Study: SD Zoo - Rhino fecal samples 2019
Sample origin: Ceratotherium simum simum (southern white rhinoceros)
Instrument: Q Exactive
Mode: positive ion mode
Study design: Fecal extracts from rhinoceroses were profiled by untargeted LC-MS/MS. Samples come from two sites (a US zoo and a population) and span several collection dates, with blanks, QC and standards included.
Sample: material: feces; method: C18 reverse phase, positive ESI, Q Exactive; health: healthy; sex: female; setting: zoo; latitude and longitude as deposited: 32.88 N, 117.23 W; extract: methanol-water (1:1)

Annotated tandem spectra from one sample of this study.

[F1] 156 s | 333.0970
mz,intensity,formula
287.092,606,C16H15O5+ (loss of CH2O2)
269.081,132,C16H13O4+ (loss of CH2O2 + H2O)
242.090,57,
241.086,999,C15H13O3+ (loss of C2H4O4)
223.075,71,C15H11O2+
213.092,49,C14H13O2+
197.060,40,C13H9O2+
173.128,95,
152.105,44,
86.097,48,
Call: Ion C17H17O7+, likely [M+H]+ of C17H16O7; structure open. (p = 0.96)

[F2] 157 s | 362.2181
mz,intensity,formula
362.218,999,C17H32NO7+ precursor
344.206,94,
333.785,39,
326.196,121,C17H28NO5+ (loss of 2 H2O)
308.186,157,C17H26NO4+ (loss of 3 H2O)
303.200,42,
302.197,401,C15H28NO5+ (loss of C2H4O2)
290.174,33,
284.186,115,C15H26NO4+ (loss of C2H6O3)
266.176,88,C15H24NO3+ (loss of C2H8O4)
188.091,54,
184.133,67,C10H18NO2+
163.112,37,C11H15O+
152.071,102,C8H10NO2+
149.097,36,C10H13O+
140.071,140,C7H10NO2+
123.045,34,C7H7O2+
118.086,42,C5H12NO2+
112.076,115,C6H10NO+
101.060,133,C5H9O2+
100.076,169,C5H10NO+
55.055,82,C4H7+
Call: Ion C17H32NO7+, likely [M+H]+ of C17H31NO7; structure open. (p = 0.95)

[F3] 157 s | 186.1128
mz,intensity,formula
186.113,351,C9H16NO3+ precursor
140.107,67,C8H14NO+ (loss of CH2O2)
126.091,999,C7H12NO+ (loss of C2H4O2)
86.097,81,C5H12N+
83.086,145,C6H11+
Call: The ion is C9H16NO3+. (p = 0.99)

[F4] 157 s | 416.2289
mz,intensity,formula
416.229,359,C20H34NO8+ precursor
228.123,42,C11H18NO4+
216.123,451,C10H18NO4+
202.108,999,C9H16NO4+
159.066,125,C7H11O4+
145.050,221,C6H9O4+
133.086,66,C6H13O3+
123.117,334,C9H15+
115.039,61,C5H7O3+
102.092,80,C5H12NO+
89.060,206,C4H9O2+
84.081,89,C5H10N+
81.070,102,C6H9+
Call: Ion C20H34NO8+, likely [M+H]+ of C20H33NO8; structure open. (p = 0.95)

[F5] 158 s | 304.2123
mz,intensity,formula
304.212,999,C15H30NO5+ precursor
287.204,21,
286.202,305,C15H28NO4+ (loss of H2O)
268.191,28,C15H26NO3+ (loss of 2 H2O)
250.180,187,C15H24NO2+ (loss of 3 H2O)
186.149,32,C10H20NO2+
168.139,81,C10H18NO+
151.112,114,C10H15O+
138.092,20,C8H12NO+
133.101,37,C10H13+
130.086,118,C6H12NO2+
123.117,21,C9H15+
112.076,178,C6H10NO+
109.101,16,C8H13+
101.060,94,C5H9O2+
100.076,96,C5H10NO+
91.054,22,C7H7+
84.081,110,C5H10N+
83.050,20,C5H7O+
81.070,48,C6H9+
67.055,25,C5H7+
55.055,41,C4H7+
Call: Ion C15H30NO5+, likely [M+H]+ of C15H29NO5; structure open. (p = 0.98).
Ranked candidates for C15H29NO5 [M+H]+: O=C(O)CCCCCCCC(O)CNCCCCC(=O)O (in silico), p=0.11 | not listed, p=0.89

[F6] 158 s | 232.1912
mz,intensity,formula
232.191,999,C12H26NO3+ precursor
215.185,21,
214.180,336,C12H24NO2+ (loss of H2O)
214.047,31,
196.170,154,C12H22NO+ (loss of 2 H2O)
168.175,20,C11H22N+ (loss of CH2O2 + H2O)
130.086,104,C6H12NO2+
114.128,147,C7H16N+
112.076,381,C6H10NO+
101.060,145,C5H9O2+
100.076,73,C5H10NO+
97.101,25,C7H13+
84.081,176,C5H10N+
83.049,29,C5H7O+
55.055,110,C4H7+
Call: Ion C12H26NO3+, likely [M+H]+ of C12H25NO3; structure open. (p = 0.99)

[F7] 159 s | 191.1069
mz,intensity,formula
191.107,603,C12H15O2+ precursor
173.096,117,C12H13O+ (loss of H2O)
167.977,56,
163.112,999,C11H15O+ (loss of CO)
149.096,293,C10H13O+ (loss of C2H2O)
147.081,109,C10H11O+ (loss of C2H4O)
145.102,350,C11H13+ (loss of CH2O2)
135.117,211,C10H15+ (loss of C2O2)
131.086,477,C10H11+ (loss of C2H4O2)
129.070,50,C10H9+ (loss of C2H6O2)
121.102,69,C9H13+ (loss of C3H2O2)
119.086,154,C9H11+ (loss of C3H4O2)
117.070,55,C9H9+ (loss of C3H6O2)
107.086,92,C8H11+ (loss of C4H4O2)
105.070,53,C8H9+ (loss of C4H6O2)
93.070,123,C7H9+ (loss of C5H6O2)
91.054,105,C7H7+
79.055,98,C6H7+
67.055,104,C5H7+
Call: The ion is C12H15O2+. (p = 1.00)

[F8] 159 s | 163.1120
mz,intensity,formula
163.112,999,C11H15O+ precursor
145.101,206,C11H13+ (loss of H2O)
140.030,65,
139.982,270,
136.076,44,
135.117,416,C10H15+ (loss of CO)
135.045,50,
132.081,86,
121.101,120,C9H13+ (loss of C2H2O)
119.086,304,C9H11+ (loss of C2H4O)
117.070,51,C9H9+ (loss of C2H6O)
116.966,76,
113.964,39,
107.086,264,C8H11+ (loss of C3H4O)
107.049,40,C7H7O+ (loss of C4H8)
105.070,49,C8H9+ (loss of C3H6O)
93.070,261,C7H9+ (loss of C4H6O)
91.055,71,C7H7+ (loss of C4H8O)
81.070,76,C6H9+ (loss of C5H6O)
80.050,39,
79.055,196,C6H7+ (loss of C5H8O)
67.055,43,C5H7+ (loss of C6H8O)
Call: The ion is C11H15O+. (p = 1.00)
